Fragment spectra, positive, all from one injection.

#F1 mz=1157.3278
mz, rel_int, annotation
271.060, 100, C15H11O5+
579.172, 18, 
272.062, 14, 
580.177, 5, 
Interpretation: The ion is C54H61O28+. Confidence 0.95. RT = 136 s.
Ranked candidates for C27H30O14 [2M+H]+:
  Rhoifolin, CC1OC(OC2C(Oc3cc(O)c4c(=O)cc(-c5ccc(O)cc5)oc4c3)OC(CO)C(O)C2O)C(O)C(O)C1O 0.30
  Isorhoifolin, CC1OC(OCC2OC(Oc3cc(O)c4c(=O)cc(-c5ccc(O)cc5)oc4c3)C(O)C(O)C2O)C(O)C(O)C1O 0.07
  something else 0.63

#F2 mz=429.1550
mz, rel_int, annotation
429.157, 100, precursor
357.098, 89, C19H17O7+
327.051, 47, C17H11O7+
342.074, 24, 
358.101, 13, 
299.057, 13, C16H11O6+
411.148, 9, C23H23O7+
314.079, 6, 
267.030, 6, 
328.054, 6, 
271.060, 5, C15H11O5+
353.102, 4, C20H17O6+
381.097, 4, C21H17O7+
165.017, 4, C8H5O4+
Interpretation: The ion is C23H25O8+. Confidence 0.97. RT = 156 s

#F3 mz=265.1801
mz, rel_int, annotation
91.054, 100, C7H7+
79.054, 74, C6H7+
201.164, 69, C15H21+
105.069, 63, C8H9+
133.101, 63, C10H13+
131.086, 61, C10H11+
161.133, 55, C12H17+
119.085, 54, C9H11+
117.070, 50, C9H9+
145.100, 46, C11H13+
95.087, 41, C7H11+
147.077, 39, 
211.150, 38, C16H19+
93.069, 36, C7H9+
Interpretation: The ion is C16H25O3+. Confidence 0.98. RT = 190 s.
Ranked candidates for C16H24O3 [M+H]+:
  4-epi-brefeldin C, CC1CCCC=CC2CCCC2C(O)C=CC(=O)O1 0.33
  CC1CCCC=CC2CC(O)CC2CC=CC(=O)O1 0.17
  6-hydroxy-16-methyl-1-oxacyclohexadeca-3,11,13-trien-2-one, CC1CC=CC=CCCCCC(O)CC=CC(=O)O1 0.10
  something else 0.40

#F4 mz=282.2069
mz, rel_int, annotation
229.159, 100, C16H21O+
201.165, 96, C15H21+
119.085, 79, C9H11+
131.085, 72, C10H11+
105.073, 63, 
93.071, 58, C7H9+
91.051, 53, 
133.063, 42, C9H9O+
105.042, 39, 
247.165, 39, 
165.089, 37, 
159.118, 37, 
79.054, 36, C6H7+
95.084, 36, C7H11+
Interpretation: The ion is C16H28NO3+. Confidence 0.95. RT = 191 s

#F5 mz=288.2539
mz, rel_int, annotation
227.201, 100, C14H27O2+
106.087, 97, C4H12NO2+
88.075, 63, C4H10NO+
288.251, 32, precursor
270.247, 30, 
70.065, 20, C4H8N+
95.085, 9, C7H11+
226.217, 7, C14H28NO+
85.103, 6, 
183.177, 5, 
228.206, 5, 
79.054, 5, C6H7+
98.064, 4, 
81.070, 4, 
Interpretation: Lauryl diethanolamide, CCCCCCCCCCCC(=O)N(CCO)CCO or a close isomer (C16H33NO3, [M+H]+). Confidence 0.95. RT = 209 s.
Ranked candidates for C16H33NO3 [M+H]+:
  Lauryl diethanolamide, CCCCCCCCCCCC(=O)N(CCO)CCO 0.15
  something else 0.85

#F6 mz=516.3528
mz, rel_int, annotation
373.186, 100, C18H29O8+
241.145, 73, C13H21O4+
103.040, 58, C4H7O3+
516.358, 54, precursor
131.072, 42, C6H11O3+
121.064, 38, C8H9O+
291.237, 38, 
71.084, 30, C5H11+
165.090, 29, C10H13O2+
147.077, 28, 
93.067, 27, 
179.104, 26, 
499.327, 23, C27H47O8+
135.081, 20, C9H11O+
Interpretation: The ion is C27H50NO8+. Confidence 0.99. RT = 248 s

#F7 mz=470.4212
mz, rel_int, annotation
227.202, 100, C14H27O2+
270.244, 89, C16H32NO2+
470.422, 69, precursor
288.255, 25, C16H34NO3+
88.075, 15, C4H10NO+
271.247, 12, 
95.086, 9, C7H11+
228.208, 8, 
226.219, 7, C14H28NO+
289.258, 7, 
108.887, 4, 
227.155, 4, 
123.124, 4, 
119.060, 3, 
Interpretation: The ion is C28H56NO4+. Confidence 1.00. RT = 273 s

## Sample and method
Mass spectrometer: Maxis II HD Bruker q-TOF
Study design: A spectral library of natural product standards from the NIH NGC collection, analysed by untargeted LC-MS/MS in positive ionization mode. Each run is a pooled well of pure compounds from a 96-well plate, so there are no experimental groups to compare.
Run type: standard
Material: 4,6-dihydroxy-2-(hydroxymethyl)-5-propan-2-ylcyclohex-2-en-1-one
Study: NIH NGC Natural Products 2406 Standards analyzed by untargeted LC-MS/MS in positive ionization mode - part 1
Tags: Natural Products, NIH, Standards, Spectral libraries, Pure compounds
